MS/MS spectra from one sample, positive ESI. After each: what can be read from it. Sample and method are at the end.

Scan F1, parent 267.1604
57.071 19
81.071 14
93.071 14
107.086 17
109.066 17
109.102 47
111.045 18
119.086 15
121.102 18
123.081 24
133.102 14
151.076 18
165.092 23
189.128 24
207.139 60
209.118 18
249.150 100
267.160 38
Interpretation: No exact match. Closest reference: parthenolide, C=C1C(=O)OC2C1CCC(C)=CCCC1(C)OC21 ([M+H]+ 249.1485), shifted by +18.0106 (+H2O). That gives C15H23O4+. The link is tentative. Elutes at 8.1 min.
Annotated peaks: 81.071: C6H9+; 93.071: C7H9+; 107.086: C8H11+; 109.066: C7H9O+; 109.102: C8H13+; 119.086: C9H11+; 151.076: C9H11O2+; 165.092: C10H13O2+; 189.128: C13H17O+ (loss of C2H6O3); 207.139: C13H19O2+ (loss of C2H4O2); 209.118: C12H17O3+ (loss of C3H6O); 249.150: C15H21O3+ (loss of H2O); 267.160: precursor

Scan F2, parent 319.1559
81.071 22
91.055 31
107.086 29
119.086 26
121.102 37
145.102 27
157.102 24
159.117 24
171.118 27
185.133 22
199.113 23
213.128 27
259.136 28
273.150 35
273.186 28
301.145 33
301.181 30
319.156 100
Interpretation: Composition C18H23O5+; not identified further. Elutes at 8.1 min.
Annotated peaks: 81.071: C6H9+; 91.055: C7H7+; 107.086: C8H11+; 119.086: C9H11+; 145.102: C11H13+; 157.102: C12H13+; 159.117: C12H15+; 171.118: C13H15+; 185.133: C14H17+; 199.113: C14H15O+; 213.128: C15H17O+; 273.150: C17H21O3+ (loss of CH2O2); 301.145: C18H21O4+ (loss of H2O); 319.156: precursor

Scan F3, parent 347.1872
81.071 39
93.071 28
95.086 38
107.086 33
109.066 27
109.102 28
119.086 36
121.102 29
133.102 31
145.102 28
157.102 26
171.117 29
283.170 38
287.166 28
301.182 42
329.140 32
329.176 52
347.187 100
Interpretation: Composition C20H27O5+; not identified further. Elutes at 8.2 min.
Annotated peaks: 81.071: C6H9+; 93.071: C7H9+; 95.086: C7H11+; 107.086: C8H11+; 109.066: C7H9O+; 109.102: C8H13+; 119.086: C9H11+; 145.102: C11H13+; 157.102: C12H13+; 171.117: C13H15+; 283.170: C19H23O2+ (loss of CH2O2 + H2O); 287.166: C18H23O3+ (loss of C2H4O2); 301.182: C19H25O3+ (loss of CH2O2); 329.176: C20H25O4+ (loss of H2O); 347.187: precursor

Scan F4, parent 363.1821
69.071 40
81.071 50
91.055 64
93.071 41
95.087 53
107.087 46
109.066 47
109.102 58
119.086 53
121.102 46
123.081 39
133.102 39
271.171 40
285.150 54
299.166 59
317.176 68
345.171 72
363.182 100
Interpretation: Likely formula C20H26O6 ([M+H]+, ion C20H27O6+). Elutes at 8.2 min.
Annotated peaks: 69.071: C5H9+; 81.071: C6H9+; 91.055: C7H7+; 93.071: C7H9+; 95.087: C7H11+; 107.087: C8H11+; 109.066: C7H9O+; 109.102: C8H13+; 119.086: C9H11+; 271.171: C18H23O2+ (loss of C2H4O4); 285.150: C18H21O3+ (loss of C2H6O3); 299.166: C19H23O3+ (loss of CH2O2 + H2O); 317.176: C19H25O4+ (loss of CH2O2); 345.171: C20H25O5+ (loss of H2O); 363.182: precursor

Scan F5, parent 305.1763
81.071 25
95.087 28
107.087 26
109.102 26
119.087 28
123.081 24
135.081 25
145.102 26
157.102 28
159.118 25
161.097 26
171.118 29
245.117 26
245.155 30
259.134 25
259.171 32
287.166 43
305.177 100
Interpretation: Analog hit: parthenolide | C=C1C(=O)OC2C1CCC(C)=CCCC1(C)OC21 | [M+H]+ | delta +56.0262 | +C3H4O. Likely C18H24O4, observed as [M+H]+. The scaffold is a hypothesis. Elutes at 8.2 min.
Annotated peaks: 81.071: C6H9+; 95.087: C7H11+; 107.087: C8H11+; 109.102: C8H13+; 119.087: C9H11+; 145.102: C11H13+; 157.102: C12H13+; 159.118: C12H15+; 161.097: C11H13O+; 171.118: C13H15+; 245.155: C16H21O2+ (loss of C2H4O2); 259.134: C16H19O3+ (loss of C2H6O); 259.171: C17H23O2+ (loss of CH2O2); 287.166: C18H23O3+ (loss of H2O); 305.177: precursor

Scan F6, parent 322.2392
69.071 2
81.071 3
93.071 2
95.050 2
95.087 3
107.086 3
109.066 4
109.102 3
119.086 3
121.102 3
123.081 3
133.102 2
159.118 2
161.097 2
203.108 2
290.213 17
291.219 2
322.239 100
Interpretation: Composition C19H32NO3+; not identified further. Elutes at 8.2 min.
Annotated peaks: 69.071: C5H9+; 81.071: C6H9+; 93.071: C7H9+; 95.050: C6H7O+; 95.087: C7H11+; 107.086: C8H11+; 109.066: C7H9O+; 109.102: C8H13+; 119.086: C9H11+; 159.118: C12H15+; 161.097: C11H13O+; 290.213: C18H28NO2+ (loss of CH4O); 322.239: precursor

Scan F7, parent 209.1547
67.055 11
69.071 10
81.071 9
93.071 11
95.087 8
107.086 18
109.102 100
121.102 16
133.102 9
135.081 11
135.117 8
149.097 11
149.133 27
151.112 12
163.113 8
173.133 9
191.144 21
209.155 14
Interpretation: Composition C13H21O2+; not identified further. Elutes at 8.2 min.
Annotated peaks: 67.055: C5H7+; 69.071: C5H9+; 81.071: C6H9+; 93.071: C7H9+; 95.087: C7H11+; 107.086: C8H11+; 109.102: C8H13+; 135.117: C10H15+ (loss of C3H6O2); 149.097: C10H13O+ (loss of C3H8O); 149.133: C11H17+ (loss of C2H4O2); 151.112: C10H15O+ (loss of C3H6O); 163.113: C11H15O+ (loss of C2H6O); 173.133: C13H17+ (loss of 2 H2O); 191.144: C13H19O+ (loss of H2O); 209.155: precursor

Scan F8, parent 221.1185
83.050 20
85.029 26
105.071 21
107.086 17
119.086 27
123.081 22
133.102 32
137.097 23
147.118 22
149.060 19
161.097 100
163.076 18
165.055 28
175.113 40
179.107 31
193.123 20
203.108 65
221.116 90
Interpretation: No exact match. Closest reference: Dihydroartemisinin, CC1CCC2C(C)C(O)OC3OC4(C)CCC1C32OO4 ([M+H-2H2O]+ 249.1485), shifted by -28.0313 (-C2H4). Ion formula C13H17O3+. The link is tentative. Elutes at 8.2 min.
Annotated peaks: 83.050: C5H7O+; 105.071: C8H9+; 107.086: C8H11+; 119.086: C9H11+; 147.118: C11H15+ (loss of C2H2O3); 161.097: C11H13O+ (loss of C2H4O2); 163.076: C10H11O2+ (loss of C3H6O); 175.113: C12H15O+ (loss of CH2O2); 179.107: C11H15O2+ (loss of C2H2O); 193.123: C12H17O2+ (loss of CO); 203.108: C13H15O2+ (loss of H2O); 221.116: precursor

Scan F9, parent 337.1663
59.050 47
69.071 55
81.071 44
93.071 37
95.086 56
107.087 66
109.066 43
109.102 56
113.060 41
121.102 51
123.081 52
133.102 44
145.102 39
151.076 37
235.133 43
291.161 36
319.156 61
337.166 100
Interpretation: Tentative composition C18H25O6+. Elutes at 8.2 min.
Annotated peaks: 59.050: C3H7O+; 69.071: C5H9+; 81.071: C6H9+; 93.071: C7H9+; 95.086: C7H11+; 107.087: C8H11+; 109.066: C7H9O+; 109.102: C8H13+; 113.060: C6H9O2+; 145.102: C11H13+; 151.076: C9H11O2+; 235.133: C14H19O3+; 291.161: C17H23O4+ (loss of CH2O2); 319.156: C18H23O5+ (loss of H2O); 337.166: precursor

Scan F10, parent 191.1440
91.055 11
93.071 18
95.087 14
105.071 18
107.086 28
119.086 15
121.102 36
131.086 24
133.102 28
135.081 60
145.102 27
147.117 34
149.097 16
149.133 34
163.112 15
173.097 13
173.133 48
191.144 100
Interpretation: Composition C13H19O+; not identified further. Possibly an in-source product of F7. Elutes at 8.2 min.
Annotated peaks: 91.055: C7H7+; 93.071: C7H9+ (loss of C6H10O); 95.087: C7H11+ (loss of C6H8O); 105.071: C8H9+ (loss of C5H10O); 107.086: C8H11+ (loss of C5H8O); 119.086: C9H11+ (loss of C4H8O); 131.086: C10H11+ (loss of C3H8O); 145.102: C11H13+ (loss of C2H6O); 147.117: C11H15+ (loss of C2H4O); 149.097: C10H13O+ (loss of C3H6); 149.133: C11H17+ (loss of C2H2O); 163.112: C11H15O+ (loss of C2H4); 173.133: C13H17+ (loss of H2O); 191.144: precursor

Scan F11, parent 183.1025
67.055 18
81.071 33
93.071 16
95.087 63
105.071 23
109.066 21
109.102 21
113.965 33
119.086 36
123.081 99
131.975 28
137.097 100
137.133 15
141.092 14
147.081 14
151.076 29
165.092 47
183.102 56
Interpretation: Composition C10H15O3+; not identified further. Elutes at 8.3 min.
Annotated peaks: 67.055: C5H7+; 81.071: C6H9+; 93.071: C7H9+ (loss of C3H6O3); 95.087: C7H11+ (loss of C3H4O3); 105.071: C8H9+ (loss of C2H6O3); 109.066: C7H9O+ (loss of C3H6O2); 109.102: C8H13+ (loss of C2H2O3); 119.086: C9H11+ (loss of CH2O2 + H2O); 137.097: C9H13O+ (loss of CH2O2); 141.092: C8H13O2+ (loss of C2H2O); 147.081: C10H11O+ (loss of 2 H2O); 151.076: C9H11O2+ (loss of CH4O); 165.092: C10H13O2+ (loss of H2O); 183.102: precursor

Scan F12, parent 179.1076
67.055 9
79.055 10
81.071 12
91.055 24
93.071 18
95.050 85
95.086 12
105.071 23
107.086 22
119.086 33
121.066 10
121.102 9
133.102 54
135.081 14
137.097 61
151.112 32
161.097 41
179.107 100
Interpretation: Composition C11H15O2+; not identified further. Elutes at 8.3 min.
Annotated peaks: 67.055: C5H7+; 79.055: C6H7+; 81.071: C6H9+ (loss of C5H6O2); 91.055: C7H7+ (loss of C4H8O2); 93.071: C7H9+ (loss of C4H6O2); 95.050: C6H7O+ (loss of C5H8O); 95.086: C7H11+ (loss of C4H4O2); 105.071: C8H9+ (loss of C3H6O2); 107.086: C8H11+ (loss of C3H4O2); 119.086: C9H11+ (loss of C2H4O2); 121.066: C8H9O+ (loss of C3H6O); 137.097: C9H13O+ (loss of C2H2O); 151.112: C10H15O+ (loss of CO); 161.097: C11H13O+ (loss of H2O); 179.107: precursor

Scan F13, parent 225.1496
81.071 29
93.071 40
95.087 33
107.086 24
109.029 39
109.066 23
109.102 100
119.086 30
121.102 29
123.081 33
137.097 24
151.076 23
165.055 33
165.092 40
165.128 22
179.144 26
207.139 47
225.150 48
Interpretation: Composition C13H21O3+; not identified further. Elutes at 8.3 min.
Annotated peaks: 81.071: C6H9+; 93.071: C7H9+; 95.087: C7H11+; 107.086: C8H11+; 109.029: C6H5O2+; 109.066: C7H9O+; 109.102: C8H13+; 119.086: C9H11+; 137.097: C9H13O+ (loss of C4H8O2); 151.076: C9H11O2+ (loss of C4H10O); 165.092: C10H13O2+ (loss of C3H8O); 165.128: C11H17O+ (loss of C2H4O2); 179.144: C12H19O+ (loss of CH2O2); 207.139: C13H19O2+ (loss of H2O); 225.150: precursor

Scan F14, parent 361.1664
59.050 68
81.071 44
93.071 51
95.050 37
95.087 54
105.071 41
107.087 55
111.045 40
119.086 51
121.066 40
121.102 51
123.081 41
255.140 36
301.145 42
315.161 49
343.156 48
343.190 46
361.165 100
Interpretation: Composition C20H25O6+; not identified further. Elutes at 8.3 min.
Annotated peaks: 59.050: C3H7O+; 81.071: C6H9+; 93.071: C7H9+; 95.050: C6H7O+; 95.087: C7H11+; 105.071: C8H9+; 107.087: C8H11+; 111.045: C6H7O2+; 119.086: C9H11+; 121.066: C8H9O+; 255.140: C17H19O2+; 301.145: C18H21O4+ (loss of C2H4O2); 315.161: C19H23O4+ (loss of CH2O2); 343.156: C20H23O5+ (loss of H2O); 361.165: precursor

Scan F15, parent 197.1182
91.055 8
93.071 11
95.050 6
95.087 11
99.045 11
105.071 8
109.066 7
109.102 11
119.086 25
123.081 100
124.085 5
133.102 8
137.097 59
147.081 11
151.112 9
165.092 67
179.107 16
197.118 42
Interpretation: Composition C11H17O3+; not identified further. Elutes at 8.3 min.
Annotated peaks: 91.055: C7H7+; 93.071: C7H9+; 95.050: C6H7O+; 95.087: C7H11+; 99.045: C5H7O2+ (loss of C6H10O); 105.071: C8H9+ (loss of C3H8O3); 109.066: C7H9O+ (loss of C4H8O2); 109.102: C8H13+ (loss of C3H4O3); 119.086: C9H11+ (loss of C2H6O3); 137.097: C9H13O+ (loss of C2H4O2); 147.081: C10H11O+ (loss of CH6O2); 151.112: C10H15O+ (loss of CH2O2); 165.092: C10H13O2+ (loss of CH4O); 179.107: C11H15O2+ (loss of H2O); 197.118: precursor

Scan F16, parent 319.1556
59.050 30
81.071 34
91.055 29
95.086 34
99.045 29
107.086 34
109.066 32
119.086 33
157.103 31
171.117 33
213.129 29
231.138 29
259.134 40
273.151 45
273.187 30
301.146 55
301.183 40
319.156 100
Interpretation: Likely formula C18H22O5 ([M+H]+, ion C18H23O5+). Elutes at 8.3 min.
Annotated peaks: 59.050: C3H7O+; 81.071: C6H9+; 91.055: C7H7+; 95.086: C7H11+; 99.045: C5H7O2+; 107.086: C8H11+; 109.066: C7H9O+; 119.086: C9H11+; 157.103: C12H13+; 171.117: C13H15+; 213.129: C15H17O+; 231.138: C15H19O2+ (loss of C3H4O3); 259.134: C16H19O3+ (loss of C2H4O2); 273.151: C17H21O3+ (loss of CH2O2); 301.146: C18H21O4+ (loss of H2O); 319.156: precursor
Chance of each structure for C18H22O5 [M+H]+: 3-hydroxy-5,17-dioxo-4,5-secoestra-2,10-diene-3-oic acid, CC12CCC3C(=CC=C(O)C(=O)O)C(=O)CCC3C1CCC2=O 0.15; Laurycolactone A, CC1=CC(=O)C2(C)C1CC(=O)C1(C)C3C(=O)OC(C3C)C(O)C21 0.07; not listed 0.78

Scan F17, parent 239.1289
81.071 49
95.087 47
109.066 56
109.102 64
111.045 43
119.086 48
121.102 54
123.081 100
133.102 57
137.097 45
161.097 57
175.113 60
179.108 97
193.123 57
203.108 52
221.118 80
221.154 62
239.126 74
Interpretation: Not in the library, but it fragments like Methyl jasmonate (CCC=CCC1C(=O)CCC1CC(=O)OC) offset by +13.9793 = +O -H2. That gives C13H18O4 ([M+H]+). The formula is firmer than the structure. Elutes at 8.3 min.
Annotated peaks: 81.071: C6H9+; 95.087: C7H11+; 109.066: C7H9O+; 109.102: C8H13+; 111.045: C6H7O2+; 119.086: C9H11+; 137.097: C9H13O+; 161.097: C11H13O+ (loss of C2H6O3); 175.113: C12H15O+ (loss of CH2O2 + H2O); 179.108: C11H15O2+ (loss of C2H4O2); 193.123: C12H17O2+ (loss of CH2O2); 203.108: C13H15O2+ (loss of 2 H2O); 221.118: C13H17O3+ (loss of H2O)

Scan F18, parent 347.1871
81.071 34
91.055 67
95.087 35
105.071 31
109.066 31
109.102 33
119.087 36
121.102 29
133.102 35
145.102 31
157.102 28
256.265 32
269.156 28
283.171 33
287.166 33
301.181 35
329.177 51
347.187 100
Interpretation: Composition C20H27O5+; not identified further. Elutes at 8.4 min.
Annotated peaks: 81.071: C6H9+; 91.055: C7H7+; 95.087: C7H11+; 105.071: C8H9+; 109.066: C7H9O+; 109.102: C8H13+; 119.087: C9H11+; 145.102: C11H13+; 157.102: C12H13+; 269.156: C18H21O2+ (loss of C2H6O3); 283.171: C19H23O2+ (loss of CH2O2 + H2O); 287.166: C18H23O3+ (loss of C2H4O2); 301.181: C19H25O3+ (loss of CH2O2); 329.177: C20H25O4+ (loss of H2O); 347.187: precursor

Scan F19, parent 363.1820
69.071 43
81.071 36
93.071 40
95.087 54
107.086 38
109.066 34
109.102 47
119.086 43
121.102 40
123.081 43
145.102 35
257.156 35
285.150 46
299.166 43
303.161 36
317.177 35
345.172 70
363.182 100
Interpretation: Likely formula C20H26O6 ([M+H]+, ion C20H27O6+). Elutes at 8.4 min.
Annotated peaks: 69.071: C5H9+; 81.071: C6H9+; 93.071: C7H9+; 95.087: C7H11+; 107.086: C8H11+; 109.066: C7H9O+; 109.102: C8H13+; 119.086: C9H11+; 145.102: C11H13+; 257.156: C17H21O2+; 285.150: C18H21O3+ (loss of C2H6O3); 299.166: C19H23O3+ (loss of CH2O2 + H2O); 303.161: C18H23O4+ (loss of C2H4O2); 317.177: C19H25O4+ (loss of CH2O2); 345.172: C20H25O5+ (loss of H2O); 363.182: precursor

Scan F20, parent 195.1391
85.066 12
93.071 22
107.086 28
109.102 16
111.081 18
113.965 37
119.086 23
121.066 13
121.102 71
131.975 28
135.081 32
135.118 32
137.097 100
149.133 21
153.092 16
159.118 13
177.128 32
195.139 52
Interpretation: Composition C12H19O2+; not identified further. Elutes at 8.4 min.
Annotated peaks: 85.066: C5H9O+; 93.071: C7H9+; 107.086: C8H11+ (loss of C4H8O2); 109.102: C8H13+ (loss of C4H6O2); 111.081: C7H11O+ (loss of C5H8O); 119.086: C9H11+ (loss of C3H8O2); 121.066: C8H9O+ (loss of C4H10O); 135.118: C10H15+ (loss of C2H4O2); 137.097: C9H13O+ (loss of C3H6O); 149.133: C11H17+ (loss of CH2O2); 153.092: C9H13O2+ (loss of C3H6); 159.118: C12H15+ (loss of 2 H2O); 177.128: C12H17O+ (loss of H2O); 195.139: precursor

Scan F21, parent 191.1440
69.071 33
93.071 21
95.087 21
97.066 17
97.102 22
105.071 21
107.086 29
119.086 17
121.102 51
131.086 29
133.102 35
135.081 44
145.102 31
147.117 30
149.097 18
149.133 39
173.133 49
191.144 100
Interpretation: Composition C13H19O+; not identified further. Elutes at 8.4 min.
Annotated peaks: 69.071: C5H9+; 93.071: C7H9+ (loss of C6H10O); 95.087: C7H11+ (loss of C6H8O); 97.066: C6H9O+ (loss of C7H10); 97.102: C7H13+ (loss of C6H6O); 105.071: C8H9+ (loss of C5H10O); 107.086: C8H11+ (loss of C5H8O); 119.086: C9H11+ (loss of C4H8O); 131.086: C10H11+ (loss of C3H8O); 145.102: C11H13+ (loss of C2H6O); 147.117: C11H15+ (loss of C2H4O); 149.097: C10H13O+ (loss of C3H6); 149.133: C11H17+ (loss of C2H2O); 173.133: C13H17+ (loss of H2O); 191.144: precursor

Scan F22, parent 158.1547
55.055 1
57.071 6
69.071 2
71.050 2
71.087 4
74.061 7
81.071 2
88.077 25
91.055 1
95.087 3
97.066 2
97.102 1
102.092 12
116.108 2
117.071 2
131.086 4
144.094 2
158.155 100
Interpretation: Composition C9H20NO+; not identified further. Elutes at 8.4 min.
Annotated peaks: 55.055: C4H7+; 57.071: C4H9+; 69.071: C5H9+ (loss of C4H11NO); 71.050: C4H7O+ (loss of C5H13N); 71.087: C5H11+ (loss of C4H9NO); 74.061: C3H8NO+ (loss of C6H12); 81.071: C6H9+ (loss of C3H11NO); 88.077: C4H10NO+ (loss of C5H10); 95.087: C7H11+ (loss of C2H9NO); 97.102: C7H13+ (loss of C2H7NO); 102.092: C5H12NO+ (loss of C4H8); 116.108: C6H14NO+ (loss of C3H6); 158.155: precursor

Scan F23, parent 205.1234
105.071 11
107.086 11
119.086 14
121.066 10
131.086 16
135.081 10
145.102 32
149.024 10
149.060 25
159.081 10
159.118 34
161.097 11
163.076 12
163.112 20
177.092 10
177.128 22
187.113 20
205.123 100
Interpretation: Composition C13H17O2+; not identified further. Elutes at 8.4 min.
Annotated peaks: 105.071: C8H9+; 107.086: C8H11+ (loss of C5H6O2); 119.086: C9H11+ (loss of C4H6O2); 121.066: C8H9O+ (loss of C5H8O); 131.086: C10H11+ (loss of C3H6O2); 145.102: C11H13+ (loss of C2H4O2); 149.060: C9H9O2+ (loss of C4H8); 159.081: C11H11O+ (loss of C2H6O); 159.118: C12H15+ (loss of CH2O2); 161.097: C11H13O+ (loss of C2H4O); 163.076: C10H11O2+ (loss of C3H6); 163.112: C11H15O+ (loss of C2H2O); 177.092: C11H13O2+ (loss of C2H4); 177.128: C12H17O+ (loss of CO); 187.113: C13H15O+ (loss of H2O); 205.123: precursor

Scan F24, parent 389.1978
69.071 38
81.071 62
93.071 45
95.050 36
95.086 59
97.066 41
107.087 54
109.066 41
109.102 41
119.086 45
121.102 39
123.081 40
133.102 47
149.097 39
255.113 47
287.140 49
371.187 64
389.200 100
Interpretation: Composition C22H29O6+; not identified further. Elutes at 8.5 min.
Annotated peaks: 69.071: C5H9+; 81.071: C6H9+; 93.071: C7H9+; 95.050: C6H7O+; 95.086: C7H11+; 97.066: C6H9O+; 107.087: C8H11+; 109.066: C7H9O+; 109.102: C8H13+; 119.086: C9H11+; 149.097: C10H13O+; 371.187: C22H27O5+ (loss of H2O); 389.200: precursor

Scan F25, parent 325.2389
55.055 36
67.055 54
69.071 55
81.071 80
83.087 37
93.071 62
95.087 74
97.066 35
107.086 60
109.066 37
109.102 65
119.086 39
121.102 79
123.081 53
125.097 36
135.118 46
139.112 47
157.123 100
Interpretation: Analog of Sterebin A (CC(=O)C=CC1C(C)(O)C(O)C(O)C2C(C)(C)CCCC21C); mass difference +14.0157, +CH2. Formula C19H32O4, [M+H]+. Treat the relationship as a lead only. Elutes at 8.5 min.
Annotated peaks: 55.055: C4H7+; 67.055: C5H7+; 69.071: C5H9+; 81.071: C6H9+; 83.087: C6H11+; 93.071: C7H9+; 95.087: C7H11+; 97.066: C6H9O+; 107.086: C8H11+; 109.066: C7H9O+; 109.102: C8H13+; 119.086: C9H11+; 125.097: C8H13O+; 135.118: C10H15+; 139.112: C9H15O+

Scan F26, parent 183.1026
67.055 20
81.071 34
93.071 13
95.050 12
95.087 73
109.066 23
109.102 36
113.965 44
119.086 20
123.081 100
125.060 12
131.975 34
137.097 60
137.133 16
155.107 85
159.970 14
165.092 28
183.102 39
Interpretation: Composition C10H15O3+; not identified further. Elutes at 8.5 min.
Annotated peaks: 67.055: C5H7+; 81.071: C6H9+; 93.071: C7H9+ (loss of C3H6O3); 95.050: C6H7O+ (loss of C4H8O2); 95.087: C7H11+ (loss of C3H4O3); 109.066: C7H9O+ (loss of C3H6O2); 109.102: C8H13+ (loss of C2H2O3); 119.086: C9H11+ (loss of CH2O2 + H2O); 125.060: C7H9O2+ (loss of C3H6O); 137.097: C9H13O+ (loss of CH2O2); 155.107: C9H15O2+ (loss of CO); 165.092: C10H13O2+ (loss of H2O); 183.102: precursor

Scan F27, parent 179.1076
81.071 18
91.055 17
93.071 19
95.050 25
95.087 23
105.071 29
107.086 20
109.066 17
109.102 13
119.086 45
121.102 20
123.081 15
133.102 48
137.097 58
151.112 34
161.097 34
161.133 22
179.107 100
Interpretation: Composition C11H15O2+; not identified further. Class: Organooxygen compounds. Elutes at 8.5 min.
Annotated peaks: 81.071: C6H9+ (loss of C5H6O2); 91.055: C7H7+ (loss of C4H8O2); 93.071: C7H9+ (loss of C4H6O2); 95.050: C6H7O+ (loss of C5H8O); 95.087: C7H11+ (loss of C4H4O2); 105.071: C8H9+ (loss of C3H6O2); 107.086: C8H11+ (loss of C3H4O2); 109.066: C7H9O+ (loss of C4H6O); 109.102: C8H13+ (loss of C3H2O2); 119.086: C9H11+ (loss of C2H4O2); 137.097: C9H13O+ (loss of C2H2O); 151.112: C10H15O+ (loss of CO); 161.097: C11H13O+ (loss of H2O); 179.107: precursor

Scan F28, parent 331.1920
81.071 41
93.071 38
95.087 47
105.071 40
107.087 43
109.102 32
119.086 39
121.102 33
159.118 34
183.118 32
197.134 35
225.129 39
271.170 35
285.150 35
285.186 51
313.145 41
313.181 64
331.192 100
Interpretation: Composition C20H27O4+; not identified further. Elutes at 8.5 min.
Annotated peaks: 81.071: C6H9+; 93.071: C7H9+; 95.087: C7H11+; 105.071: C8H9+; 107.087: C8H11+; 109.102: C8H13+; 119.086: C9H11+; 159.118: C12H15+; 183.118: C14H15+; 197.134: C15H17+; 225.129: C16H17O+; 271.170: C18H23O2+ (loss of C2H4O2); 285.150: C18H21O3+ (loss of C2H6O); 285.186: C19H25O2+ (loss of CH2O2); 313.181: C20H25O3+ (loss of H2O); 331.192: precursor

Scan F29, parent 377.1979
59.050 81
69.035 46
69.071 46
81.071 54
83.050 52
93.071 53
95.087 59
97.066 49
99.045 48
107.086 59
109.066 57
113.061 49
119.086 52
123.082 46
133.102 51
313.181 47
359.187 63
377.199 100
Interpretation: Likely formula C21H28O6 ([M+H]+, ion C21H29O6+). Elutes at 8.5 min.
Annotated peaks: 59.050: C3H7O+; 69.035: C4H5O+; 69.071: C5H9+; 81.071: C6H9+; 83.050: C5H7O+; 93.071: C7H9+; 95.087: C7H11+; 97.066: C6H9O+; 99.045: C5H7O2+; 107.086: C8H11+; 109.066: C7H9O+; 113.061: C6H9O2+; 119.086: C9H11+; 313.181: C20H25O3+ (loss of CH2O2 + H2O); 359.187: C21H27O5+ (loss of H2O); 377.199: precursor

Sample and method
Listed for the study as a whole: Synechococcus, environmental samples
Instrument: Q Exactive
Method: Pos mode, MS2
Study: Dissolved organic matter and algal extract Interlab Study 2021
Tags: Marine water, Phytoplankton
MassIVE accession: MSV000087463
